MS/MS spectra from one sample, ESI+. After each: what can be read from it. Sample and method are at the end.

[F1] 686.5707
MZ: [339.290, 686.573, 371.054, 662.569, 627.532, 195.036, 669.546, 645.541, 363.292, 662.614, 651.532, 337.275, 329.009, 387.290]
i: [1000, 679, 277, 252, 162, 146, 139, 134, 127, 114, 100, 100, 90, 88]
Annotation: Best ion formula, uncertain: C43H76NO5+. Elutes at 469 s.
Annotated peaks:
337.275 C21H37O3+
339.290 C21H39O3+
363.292 C26H37N+•
387.290 C25H39O3+
669.546 C43H73O5+ loss of NH3
686.573 C43H76NO5+ (precursor)

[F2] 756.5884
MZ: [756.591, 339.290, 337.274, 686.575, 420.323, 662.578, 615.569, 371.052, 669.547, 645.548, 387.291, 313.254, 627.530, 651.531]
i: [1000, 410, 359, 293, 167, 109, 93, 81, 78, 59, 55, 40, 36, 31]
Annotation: Ion C43H83NO7P+, likely [M+H]+ of C43H82NO7P; structure open. Likely class: Glycerophospholipids. Estimated probability 0.95. Elutes at 470 s.
Annotated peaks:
313.254 C22H33O+
337.274 C21H37O3+
339.290 C21H39O3+
387.291 C25H39O3+
420.323 C22H47NO4P+
615.569 C41H75O3+
651.531 C36H76O7P+
662.578 C42H79O3P+•
756.591 C43H83NO7P+ (precursor)

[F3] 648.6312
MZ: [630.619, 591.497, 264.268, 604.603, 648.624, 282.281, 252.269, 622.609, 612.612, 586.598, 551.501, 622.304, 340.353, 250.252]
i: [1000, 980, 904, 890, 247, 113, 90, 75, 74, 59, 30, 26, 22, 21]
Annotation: Fragments are those of a ceramide. Mass fits Cer 18:1;O2/24:1, C42H81NO3, as [M+H]+. Elutes at 472 s.
Annotated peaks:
252.269 C17H34N+
264.268 C18H34N+
282.281 C18H36NO+
604.603 C40H78NO2+ loss of C2H4O
630.619 C42H80NO2+ loss of H2O
648.624 C42H82NO3+ (precursor)

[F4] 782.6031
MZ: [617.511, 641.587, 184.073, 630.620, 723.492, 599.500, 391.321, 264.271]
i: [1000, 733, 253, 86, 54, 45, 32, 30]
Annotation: Ion formula C45H85NO7P+; adduct and structure open. Estimated probability 0.94. Elutes at 475 s.
Annotated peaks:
184.073 C5H15NO4P+
630.620 C42H80NO2+
641.587 C43H77O3+

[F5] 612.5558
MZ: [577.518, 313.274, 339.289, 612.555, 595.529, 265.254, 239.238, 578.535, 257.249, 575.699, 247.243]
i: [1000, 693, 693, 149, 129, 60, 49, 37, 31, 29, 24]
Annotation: Lipid: DG 16:0_18:1 (C37H70O5, [M+NH4]+). Elutes at 475 s.
Annotated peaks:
239.238 C16H31O+
265.254 C18H33O+
313.274 C19H37O3+
339.289 C21H39O3+
577.518 C37H69O4+ loss of H2O + NH3
595.529 C37H71O5+ loss of NH3
612.555 C37H74NO5+ (precursor)

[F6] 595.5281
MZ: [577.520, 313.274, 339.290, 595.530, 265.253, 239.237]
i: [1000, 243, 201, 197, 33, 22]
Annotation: Best ion formula, uncertain: C37H71O5+. Elutes at 474 s.
Annotated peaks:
313.274 C19H37O3+
339.290 C21H39O3+
577.520 C37H69O4+ loss of H2O
595.530 C37H71O5+ (precursor)

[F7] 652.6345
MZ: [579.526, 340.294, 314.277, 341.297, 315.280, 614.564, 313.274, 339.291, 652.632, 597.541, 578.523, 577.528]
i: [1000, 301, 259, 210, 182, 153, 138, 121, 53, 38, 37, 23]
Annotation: Not annotated. Elutes at 476 s.

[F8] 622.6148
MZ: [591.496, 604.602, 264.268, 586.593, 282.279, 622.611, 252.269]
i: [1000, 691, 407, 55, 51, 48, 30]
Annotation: Cer 18:1;O2/22:0, C40H79NO3, [M+H]+; ceramide by its class-specific fragments. Elutes at 472 s.
Annotated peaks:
264.268 C18H34N+
282.279 C18H36NO+
586.593 C40H76NO+ loss of 2 H2O
604.602 C40H78NO2+ loss of H2O
622.611 C40H80NO3+ (precursor)

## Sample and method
Organism or sample type: Mus musculus
Time: 10.3 months of age
Method: QTOF positive mode
Treatment: western diet (maternal)
Material: plasma
Project: Metabolomics Workbench ST000779 - GNPS - Lipidomics pilot project for mice exposure to bisphenol A and high fat diets
